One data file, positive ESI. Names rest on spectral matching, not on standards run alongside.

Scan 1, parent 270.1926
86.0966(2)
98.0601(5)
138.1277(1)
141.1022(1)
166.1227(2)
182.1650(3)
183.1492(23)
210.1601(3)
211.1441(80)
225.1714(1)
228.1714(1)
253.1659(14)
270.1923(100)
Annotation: The ion is C12H24N5O2+. Likely class: Carboxylic acids and derivatives. Estimated probability 1.00. Retention time: 4.2 min.
Peak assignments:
- 98.0601 C5H8NO+ (C7H16N4O lost)
- 183.1492 C10H19N2O+ (C2H5N3O lost)
- 211.1441 C11H19N2O2+ (CH5N3 lost)
- 253.1659 C12H21N4O2+ (NH3 lost)
- 270.1923 C12H24N5O2+ precursor

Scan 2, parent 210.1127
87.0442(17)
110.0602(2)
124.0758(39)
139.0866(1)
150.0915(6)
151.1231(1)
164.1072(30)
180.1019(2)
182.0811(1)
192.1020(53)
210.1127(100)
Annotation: The ion is C11H16NO3+. Estimated probability 1.00. Retention time: 4.3 min.
Peak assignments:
- 87.0442 C4H7O2+ (C7H9NO lost)
- 124.0758 C7H10NO+ (C4H6O2 lost)
- 150.0915 C9H12NO+ (C2H4O2 lost)
- 164.1072 C10H14NO+ (CH2O2 lost)
- 192.1020 C11H14NO2+ (H2O lost)
- 210.1127 C11H16NO3+ precursor

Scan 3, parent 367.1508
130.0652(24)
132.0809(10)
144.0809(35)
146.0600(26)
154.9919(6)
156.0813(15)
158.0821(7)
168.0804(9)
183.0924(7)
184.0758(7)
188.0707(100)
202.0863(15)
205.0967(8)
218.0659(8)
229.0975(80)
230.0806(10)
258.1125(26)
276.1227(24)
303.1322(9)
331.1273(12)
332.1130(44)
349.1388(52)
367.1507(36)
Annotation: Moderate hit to 1-beta-D-Glucopyranosyl-L-tryptophan, NC(Cc1cn(C2OC(CO)C(O)C(O)C2O)c2ccccc12)C(=O)O; C17H22N2O7 as [M+H]+. The formula is firmer than the structure. Class: Nucleoside and nucleotide analogues. Retention time: 4.3 min.
Peak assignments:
- 130.0652 C9H8N+
- 132.0809 C9H10N+
- 144.0809 C10H10N+
- 146.0600 C9H8NO+
- 156.0813 C11H10N+
- 168.0804 C12H10N+ (C5H13NO7 lost)
- 183.0924 C12H11N2+ (C5H12O7 lost)
- 184.0758 C12H10NO+ (C5H13NO6 lost)
- 188.0707 C11H10NO2+ (C6H13NO5 lost)
- 202.0863 C12H12NO2+ (C5H11NO5 lost)
- 218.0659 C8H12NO6+ (C9H11NO lost)
- 229.0975 C13H13N2O2+ (C4H10O5 lost)
- 230.0806 C13H12NO3+ (C4H11NO4 lost)
- 258.1125 C15H16NO3+ (C2H7NO4 lost)
- 276.1227 C15H18NO4+ (C2H5NO3 lost)
- 332.1130 C17H18NO6+ (H2O + NH3 lost)
- 367.1507 C17H23N2O7+ precursor

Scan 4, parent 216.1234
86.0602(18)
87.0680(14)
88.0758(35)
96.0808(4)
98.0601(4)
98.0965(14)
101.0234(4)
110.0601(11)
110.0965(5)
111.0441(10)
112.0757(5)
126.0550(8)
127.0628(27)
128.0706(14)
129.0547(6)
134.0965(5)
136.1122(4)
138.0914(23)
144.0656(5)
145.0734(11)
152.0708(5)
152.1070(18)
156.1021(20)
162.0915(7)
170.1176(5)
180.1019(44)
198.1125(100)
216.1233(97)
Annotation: Likely formula C10H17NO4 ([M+H]+, ion C10H18NO4+). Estimated probability 0.98. Retention time: 4.3 min.
Peak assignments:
- 86.0602 C4H8NO+ (C6H10O3 lost)
- 88.0758 C4H10NO+ (C6H8O3 lost)
- 96.0808 C6H10N+ (C4H8O4 lost)
- 98.0601 C5H8NO+ (C5H10O3 lost)
- 98.0965 C6H12N+ (C4H6O4 lost)
- 101.0234 C4H5O3+ (C6H13NO lost)
- 110.0601 C6H8NO+ (C4H10O3 lost)
- 110.0965 C7H12N+ (C3H6O4 lost)
- 111.0441 C6H7O2+ (C4H11NO2 lost)
- 112.0757 C6H10NO+ (C4H8O3 lost)
- 126.0550 C6H8NO2+ (C4H10O2 lost)
- 128.0706 C6H10NO2+ (C4H8O2 lost)
- 129.0547 C6H9O3+ (C4H9NO lost)
- 134.0965 C9H12N+ (CH6O4 lost)
- 138.0914 C8H12NO+ (C2H6O3 lost)
- 144.0656 C6H10NO3+ (C4H8O lost)
- 152.0708 C8H10NO2+ (C2H8O2 lost)
- 152.1070 C9H14NO+ (CH2O2 + H2O lost)
- 156.1021 C8H14NO2+ (C2H4O2 lost)
- 162.0915 C10H12NO+ (3 H2O lost)
- 170.1176 C9H16NO2+ (CH2O2 lost)
- 180.1019 C10H14NO2+ (2 H2O lost)
- 198.1125 C10H16NO3+ (H2O lost)
- 216.1233 C10H18NO4+ precursor

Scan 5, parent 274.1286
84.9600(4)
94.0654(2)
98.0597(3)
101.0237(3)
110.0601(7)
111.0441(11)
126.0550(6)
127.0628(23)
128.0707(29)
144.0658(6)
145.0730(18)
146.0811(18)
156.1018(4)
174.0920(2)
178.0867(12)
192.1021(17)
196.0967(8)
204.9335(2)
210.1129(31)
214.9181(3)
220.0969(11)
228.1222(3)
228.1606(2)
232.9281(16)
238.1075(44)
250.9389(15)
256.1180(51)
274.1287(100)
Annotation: Likely formula C12H19NO6 ([M+H]+, ion C12H20NO6+). Estimated probability 0.90. Retention time: 4.3 min.
Peak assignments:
- 94.0654 C6H8N+ (C6H12O6 lost)
- 98.0597 C5H8NO+ (C7H12O5 lost)
- 101.0237 C4H5O3+ (C8H15NO3 lost)
- 110.0601 C6H8NO+ (C6H12O5 lost)
- 111.0441 C6H7O2+ (C6H13NO4 lost)
- 126.0550 C6H8NO2+ (C6H12O4 lost)
- 128.0707 C6H10NO2+ (C6H10O4 lost)
- 144.0658 C6H10NO3+ (C6H10O3 lost)
- 146.0811 C6H12NO3+ (C6H8O3 lost)
- 156.1018 C8H14NO2+ (C4H6O4 lost)
- 174.0920 C11H12NO+ (CH8O5 lost)
- 178.0867 C10H12NO2+ (C2H8O4 lost)
- 192.1021 C11H14NO2+ (CH6O4 lost)
- 196.0967 C10H14NO3+ (C2H6O3 lost)
- 210.1129 C11H16NO3+ (CH2O2 + H2O lost)
- 220.0969 C12H14NO3+ (3 H2O lost)
- 228.1222 C11H18NO4+ (CH2O2 lost)
- 238.1075 C12H16NO4+ (2 H2O lost)
- 256.1180 C12H18NO5+ (H2O lost)
- 274.1287 C12H20NO6+ precursor

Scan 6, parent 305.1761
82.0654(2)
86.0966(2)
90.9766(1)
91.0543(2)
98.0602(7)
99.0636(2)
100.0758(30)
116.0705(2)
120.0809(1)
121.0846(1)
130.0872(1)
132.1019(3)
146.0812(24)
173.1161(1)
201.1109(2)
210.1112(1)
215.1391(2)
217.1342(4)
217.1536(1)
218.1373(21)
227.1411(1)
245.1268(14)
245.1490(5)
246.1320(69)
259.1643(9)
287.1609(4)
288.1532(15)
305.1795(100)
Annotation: Unknown. Retention time: 4.3 min.

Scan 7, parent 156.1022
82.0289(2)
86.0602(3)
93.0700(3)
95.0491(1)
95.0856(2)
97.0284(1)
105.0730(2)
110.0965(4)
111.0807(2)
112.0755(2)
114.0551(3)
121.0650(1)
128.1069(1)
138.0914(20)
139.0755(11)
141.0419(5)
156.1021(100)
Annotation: The ion is C8H14NO2+. Estimated probability 1.00. Retention time: 4.3 min.
Peak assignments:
- 82.0289 C4H4NO+ (C4H10O lost)
- 86.0602 C4H8NO+ (C4H6O lost)
- 93.0700 C7H9+ (CH5NO2 lost)
- 95.0491 C6H7O+ (C2H7NO lost)
- 95.0856 C7H11+ (CH3NO2 lost)
- 97.0284 C5H5O2+ (C3H9N lost)
- 110.0965 C7H12N+ (CH2O2 lost)
- 111.0807 C7H11O+ (CH3NO lost)
- 112.0755 C6H10NO+ (C2H4O lost)
- 114.0551 C5H8NO2+ (C3H6 lost)
- 121.0650 C8H9O+ (H2O + NH3 lost)
- 138.0914 C8H12NO+ (H2O lost)
- 139.0755 C8H11O2+ (NH3 lost)
- 156.1021 C8H14NO2+ precursor

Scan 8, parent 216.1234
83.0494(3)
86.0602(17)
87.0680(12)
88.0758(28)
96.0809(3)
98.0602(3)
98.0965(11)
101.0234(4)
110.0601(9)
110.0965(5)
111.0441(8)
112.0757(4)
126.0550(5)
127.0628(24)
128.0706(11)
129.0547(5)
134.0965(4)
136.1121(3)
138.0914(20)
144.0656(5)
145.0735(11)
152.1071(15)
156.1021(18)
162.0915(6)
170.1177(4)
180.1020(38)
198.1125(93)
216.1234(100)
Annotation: The ion is C10H18NO4+. Estimated probability 1.00. Retention time: 4.4 min.
Peak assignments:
- 86.0602 C4H8NO+ (C6H10O3 lost)
- 88.0758 C4H10NO+ (C6H8O3 lost)
- 98.0965 C6H12N+ (C4H6O4 lost)
- 101.0234 C4H5O3+ (C6H13NO lost)
- 110.0601 C6H8NO+ (C4H10O3 lost)
- 110.0965 C7H12N+ (C3H6O4 lost)
- 111.0441 C6H7O2+ (C4H11NO2 lost)
- 112.0757 C6H10NO+ (C4H8O3 lost)
- 126.0550 C6H8NO2+ (C4H10O2 lost)
- 128.0706 C6H10NO2+ (C4H8O2 lost)
- 129.0547 C6H9O3+ (C4H9NO lost)
- 134.0965 C9H12N+ (CH6O4 lost)
- 138.0914 C8H12NO+ (C2H6O3 lost)
- 144.0656 C6H10NO3+ (C4H8O lost)
- 152.1071 C9H14NO+ (CH2O2 + H2O lost)
- 156.1021 C8H14NO2+ (C2H4O2 lost)
- 162.0915 C10H12NO+ (3 H2O lost)
- 170.1177 C9H16NO2+ (CH2O2 lost)
- 180.1020 C10H14NO2+ (2 H2O lost)
- 198.1125 C10H16NO3+ (H2O lost)
- 216.1234 C10H18NO4+ precursor

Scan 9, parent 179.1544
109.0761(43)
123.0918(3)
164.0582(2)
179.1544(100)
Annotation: Likely formula C11H18N2 ([M+H]+, ion C11H19N2+). Estimated probability 0.93. Retention time: 4.4 min.
Peak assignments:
- 109.0761 C6H9N2+ (C5H10 lost)
- 123.0918 C7H11N2+ (C4H8 lost)
- 179.1544 C11H19N2+ precursor

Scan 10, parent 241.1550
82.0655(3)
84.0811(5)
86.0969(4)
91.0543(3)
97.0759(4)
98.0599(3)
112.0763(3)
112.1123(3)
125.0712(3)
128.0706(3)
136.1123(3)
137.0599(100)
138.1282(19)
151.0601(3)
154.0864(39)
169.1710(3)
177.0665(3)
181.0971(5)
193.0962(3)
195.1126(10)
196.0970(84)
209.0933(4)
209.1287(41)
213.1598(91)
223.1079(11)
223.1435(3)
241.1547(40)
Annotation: The ion is C12H21N2O3+. Another ion of the same compound would help confirm this. Estimated probability 0.94. Retention time: 4.4 min.
Peak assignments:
- 84.0811 C5H10N+ (C7H11NO3 lost)
- 137.0599 C8H9O2+ (C4H12N2O lost)
- 138.1282 C9H16N+ (C3H5NO3 lost)
- 154.0864 C8H12NO2+ (C4H9NO lost)
- 181.0971 C9H13N2O2+ (C3H8O lost)
- 195.1126 C10H15N2O2+ (C2H6O lost)
- 196.0970 C10H14NO3+ (C2H7N lost)
- 209.1287 C11H17N2O2+ (CH4O lost)
- 213.1598 C11H21N2O2+ (CO lost)
- 241.1547 C12H21N2O3+ precursor

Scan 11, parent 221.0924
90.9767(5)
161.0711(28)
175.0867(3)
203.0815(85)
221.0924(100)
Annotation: Likely formula C11H12N2O3 ([M+H]+, ion C11H13N2O3+). Estimated probability 0.93. Retention time: 4.4 min.
Chance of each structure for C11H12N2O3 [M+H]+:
- 3-(6-methoxy-1H-benzimidazol-2-yl)propanoic acid, COc1ccc2nc(CCC(=O)O)[nH]c2c1 10%
- not listed 90%
Peak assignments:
- 161.0711 C9H9N2O+ (C2H4O2 lost)
- 203.0815 C11H11N2O2+ (H2O lost)
- 221.0924 C11H13N2O3+ precursor

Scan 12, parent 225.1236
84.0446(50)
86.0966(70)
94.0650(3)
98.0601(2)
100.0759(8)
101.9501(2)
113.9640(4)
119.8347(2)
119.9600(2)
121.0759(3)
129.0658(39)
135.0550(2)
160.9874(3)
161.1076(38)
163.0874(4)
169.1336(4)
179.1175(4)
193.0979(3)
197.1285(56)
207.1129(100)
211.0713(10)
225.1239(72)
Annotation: Best ion formula, uncertain: C11H17N2O3+. Estimated probability 0.69. Retention time: 4.4 min.
Peak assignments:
- 84.0446 C4H6NO+ (C7H11NO2 lost)
- 86.0966 C5H12N+ (C6H5NO3 lost)
- 100.0759 C5H10NO+ (C6H7NO2 lost)
- 129.0658 C5H9N2O2+ (C6H8O lost)
- 161.1076 C10H13N2+ (CH2O2 + H2O lost)
- 197.1285 C10H17N2O2+ (CO lost)
- 207.1129 C11H15N2O2+ (H2O lost)
- 225.1239 C11H17N2O3+ precursor

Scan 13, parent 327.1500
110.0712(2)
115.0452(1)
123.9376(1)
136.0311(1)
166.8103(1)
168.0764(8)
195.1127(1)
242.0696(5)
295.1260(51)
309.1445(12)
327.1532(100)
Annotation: Unknown. Retention time: 4.4 min.

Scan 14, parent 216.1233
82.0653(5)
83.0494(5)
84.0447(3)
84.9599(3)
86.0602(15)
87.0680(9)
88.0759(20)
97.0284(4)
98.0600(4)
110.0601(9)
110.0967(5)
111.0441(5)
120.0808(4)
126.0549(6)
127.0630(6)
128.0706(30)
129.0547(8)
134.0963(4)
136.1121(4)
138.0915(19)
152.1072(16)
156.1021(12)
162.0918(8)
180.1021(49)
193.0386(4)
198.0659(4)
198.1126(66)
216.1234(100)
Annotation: The ion is C10H18NO4+. Estimated probability 1.00. Retention time: 4.5 min.
Peak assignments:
- 82.0653 C5H8N+ (C5H10O4 lost)
- 83.0494 C5H7O+ (C5H11NO3 lost)
- 84.0447 C4H6NO+ (C6H12O3 lost)
- 86.0602 C4H8NO+ (C6H10O3 lost)
- 88.0759 C4H10NO+ (C6H8O3 lost)
- 97.0284 C5H5O2+ (C5H13NO2 lost)
- 98.0600 C5H8NO+ (C5H10O3 lost)
- 110.0601 C6H8NO+ (C4H10O3 lost)
- 110.0967 C7H12N+ (C3H6O4 lost)
- 111.0441 C6H7O2+ (C4H11NO2 lost)
- 120.0808 C8H10N+ (C2H8O4 lost)
- 126.0549 C6H8NO2+ (C4H10O2 lost)
- 128.0706 C6H10NO2+ (C4H8O2 lost)
- 129.0547 C6H9O3+ (C4H9NO lost)
- 134.0963 C9H12N+ (CH6O4 lost)
- 136.1121 C9H14N+ (CH4O4 lost)
- 138.0915 C8H12NO+ (C2H6O3 lost)
- 152.1072 C9H14NO+ (CH2O2 + H2O lost)
- 156.1021 C8H14NO2+ (C2H4O2 lost)
- 162.0918 C10H12NO+ (3 H2O lost)
- 180.1021 C10H14NO2+ (2 H2O lost)
- 198.1126 C10H16NO3+ (H2O lost)
- 216.1234 C10H18NO4+ precursor

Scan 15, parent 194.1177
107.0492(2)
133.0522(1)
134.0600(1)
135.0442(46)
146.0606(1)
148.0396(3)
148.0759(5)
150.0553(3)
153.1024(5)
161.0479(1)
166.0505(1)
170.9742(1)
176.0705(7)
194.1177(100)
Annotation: The ion is C11H16NO2+. Estimated probability 1.00. Retention time: 4.5 min.
Chance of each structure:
- isoproterenol, CC(C)NCC(O)c1ccc(O)c(O)c1 as [M+H-H2O]+ 14%
- 2-phenyl-2-(propan-2-ylamino)acetic acid, CC(C)NC(C(=O)O)c1ccccc1 as [M+H]+ 6%
- (4-carboxyphenyl)methyl-trimethylazanium, C[N+](C)(C)Cc1ccc(C(=O)O)cc1 as [M]+ 5%
- 2-phenyl-2-(propylamino)acetic acid, CCCNC(C(=O)O)c1ccccc1 as [M+H]+ 4%
- not listed 71%
Peak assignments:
- 107.0492 C7H7O+ (C4H9NO lost)
- 135.0442 C8H7O2+ (C3H9N lost)
- 148.0759 C9H10NO+ (C2H6O lost)
- 150.0553 C8H8NO2+ (C3H8 lost)
- 194.1177 C11H16NO2+ precursor

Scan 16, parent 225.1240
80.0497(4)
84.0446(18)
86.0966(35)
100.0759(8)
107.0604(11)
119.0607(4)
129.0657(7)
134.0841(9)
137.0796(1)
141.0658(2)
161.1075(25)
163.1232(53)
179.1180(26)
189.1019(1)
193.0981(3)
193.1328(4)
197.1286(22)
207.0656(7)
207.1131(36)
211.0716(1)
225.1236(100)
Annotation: The ion is C11H17N2O3+. Estimated probability 0.99. Retention time: 4.5 min.
Peak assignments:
- 80.0497 C5H6N+ (C6H11NO3 lost)
- 84.0446 C4H6NO+ (C7H11NO2 lost)
- 86.0966 C5H12N+ (C6H5NO3 lost)
- 100.0759 C5H10NO+ (C6H7NO2 lost)
- 107.0604 C6H7N2+ (C5H10O3 lost)
- 119.0607 C7H7N2+ (C4H10O3 lost)
- 129.0657 C5H9N2O2+ (C6H8O lost)
- 134.0841 C8H10N2+•
- 161.1075 C10H13N2+ (CH2O2 + H2O lost)
- 163.1232 C10H15N2+ (CH2O3 lost)
- 179.1180 C10H15N2O+ (CH2O2 lost)
- 193.0981 C10H13N2O2+ (CH4O lost)
- 197.1286 C10H17N2O2+ (CO lost)
- 207.1131 C11H15N2O2+ (H2O lost)
- 225.1236 C11H17N2O3+ precursor

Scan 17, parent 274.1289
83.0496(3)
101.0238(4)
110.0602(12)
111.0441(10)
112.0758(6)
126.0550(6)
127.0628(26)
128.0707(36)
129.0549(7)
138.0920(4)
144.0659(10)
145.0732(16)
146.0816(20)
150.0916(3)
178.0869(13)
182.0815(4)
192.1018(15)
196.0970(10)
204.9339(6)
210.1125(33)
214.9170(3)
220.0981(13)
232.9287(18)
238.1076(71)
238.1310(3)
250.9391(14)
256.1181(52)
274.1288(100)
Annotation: Likely formula C12H19NO6 ([M+H]+, ion C12H20NO6+). Estimated probability 0.90. Retention time: 4.5 min.
Peak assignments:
- 83.0496 C5H7O+ (C7H13NO5 lost)
- 101.0238 C4H5O3+ (C8H15NO3 lost)
- 110.0602 C6H8NO+ (C6H12O5 lost)
- 111.0441 C6H7O2+ (C6H13NO4 lost)
- 112.0758 C6H10NO+ (C6H10O5 lost)
- 126.0550 C6H8NO2+ (C6H12O4 lost)
- 128.0707 C6H10NO2+ (C6H10O4 lost)
- 129.0549 C6H9O3+ (C6H11NO3 lost)
- 138.0920 C8H12NO+ (C4H8O5 lost)
- 144.0659 C6H10NO3+ (C6H10O3 lost)
- 146.0816 C6H12NO3+ (C6H8O3 lost)
- 150.0916 C9H12NO+ (C3H8O5 lost)
- 178.0869 C10H12NO2+ (C2H8O4 lost)
- 182.0815 C9H12NO3+ (C3H8O3 lost)
- 192.1018 C11H14NO2+ (CH6O4 lost)
- 196.0970 C10H14NO3+ (C2H6O3 lost)
- 210.1125 C11H16NO3+ (CH2O2 + H2O lost)
- 220.0981 C12H14NO3+ (3 H2O lost)
- 238.1076 C12H16NO4+ (2 H2O lost)
- 256.1181 C12H18NO5+ (H2O lost)
- 274.1288 C12H20NO6+ precursor

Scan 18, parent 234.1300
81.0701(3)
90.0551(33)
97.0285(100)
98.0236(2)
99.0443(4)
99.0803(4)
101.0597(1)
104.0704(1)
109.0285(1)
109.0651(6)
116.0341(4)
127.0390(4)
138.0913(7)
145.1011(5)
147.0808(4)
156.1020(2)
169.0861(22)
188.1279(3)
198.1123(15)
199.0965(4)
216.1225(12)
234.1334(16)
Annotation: Unknown. Retention time: 4.5 min.

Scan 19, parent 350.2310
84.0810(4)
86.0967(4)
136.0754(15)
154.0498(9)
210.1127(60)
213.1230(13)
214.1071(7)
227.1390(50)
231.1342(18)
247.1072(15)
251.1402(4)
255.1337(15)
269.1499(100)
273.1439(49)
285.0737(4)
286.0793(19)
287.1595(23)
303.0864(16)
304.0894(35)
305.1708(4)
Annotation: Not annotated. Retention time: 4.5 min.

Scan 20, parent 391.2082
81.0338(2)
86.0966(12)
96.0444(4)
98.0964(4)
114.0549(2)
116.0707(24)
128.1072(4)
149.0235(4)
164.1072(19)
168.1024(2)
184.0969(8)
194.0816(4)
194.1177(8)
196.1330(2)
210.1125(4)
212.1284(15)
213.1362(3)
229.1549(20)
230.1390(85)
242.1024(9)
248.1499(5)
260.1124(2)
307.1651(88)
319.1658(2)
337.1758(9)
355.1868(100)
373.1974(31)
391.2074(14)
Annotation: Likely formula C17H30N2O8 ([M+H]+, ion C17H31N2O8+). Likely class: Carboxylic acids and derivatives. Estimated probability 0.99. Retention time: 4.5 min.
Chance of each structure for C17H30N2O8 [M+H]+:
- CC(C)CC(NCC(=O)C(O)C(O)C(O)CO)C(=O)N1CCCC1C(=O)O (in silico) 15%
- not listed 85%
Peak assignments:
- 86.0966 C5H12N+
- 98.0964 C6H12N+
- 116.0707 C5H10NO2+
- 149.0235 C8H5O3+
- 164.1072 C10H14NO+
- 184.0969 C9H14NO3+
- 194.0816 C10H12NO3+ (C7H19NO5 lost)
- 194.1177 C11H16NO2+ (C6H15NO6 lost)
- 212.1284 C11H18NO3+ (C6H13NO5 lost)
- 229.1549 C11H21N2O3+ (C6H10O5 lost)
- 230.1390 C11H20NO4+ (C6H11NO4 lost)
- 242.1024 C11H16NO5+ (C6H15NO3 lost)
- 248.1499 C11H22NO5+ (C6H9NO3 lost)
- 307.1651 C16H23N2O4+ (CH8O4 lost)
- 337.1758 C17H25N2O5+ (3 H2O lost)
- 355.1868 C17H27N2O6+ (2 H2O lost)
- 373.1974 C17H29N2O7+ (H2O lost)
- 391.2074 C17H31N2O8+ precursor

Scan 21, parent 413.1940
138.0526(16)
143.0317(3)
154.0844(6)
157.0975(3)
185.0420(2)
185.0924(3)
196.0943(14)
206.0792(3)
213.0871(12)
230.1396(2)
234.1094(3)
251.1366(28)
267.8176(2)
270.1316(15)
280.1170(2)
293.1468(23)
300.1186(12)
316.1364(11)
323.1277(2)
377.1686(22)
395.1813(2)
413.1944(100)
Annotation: Not annotated. Retention time: 4.5 min.

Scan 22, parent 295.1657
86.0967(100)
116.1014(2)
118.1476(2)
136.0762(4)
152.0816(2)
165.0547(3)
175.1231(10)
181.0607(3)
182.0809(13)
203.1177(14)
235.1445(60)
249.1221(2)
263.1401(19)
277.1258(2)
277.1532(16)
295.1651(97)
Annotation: Likely formula C15H22N2O4 ([M+H]+, ion C15H23N2O4+). Estimated probability 0.87. Retention time: 4.5 min.
Peak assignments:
- 86.0967 C5H12N+
- 136.0762 C8H10NO+ (C7H13NO3 lost)
- 175.1231 C11H15N2+ (C4H8O4 lost)
- 182.0809 C9H12NO3+ (C6H11NO lost)
- 203.1177 C12H15N2O+ (C3H8O3 lost)
- 235.1445 C13H19N2O2+ (C2H4O2 lost)
- 263.1401 C14H19N2O3+ (CH4O lost)
- 277.1532 C15H21N2O3+ (H2O lost)
- 295.1651 C15H23N2O4+ precursor

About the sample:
Organism or sample type: Fusarium culmorum and Serratia plymuthica
Mass spectrometer: Q-Exactive
Preparation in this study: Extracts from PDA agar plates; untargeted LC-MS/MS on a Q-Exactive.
Sample metadata: treatment: co-culture interaction zone; medium: PDA agar
Project: Fusarium - Serratia Interaction
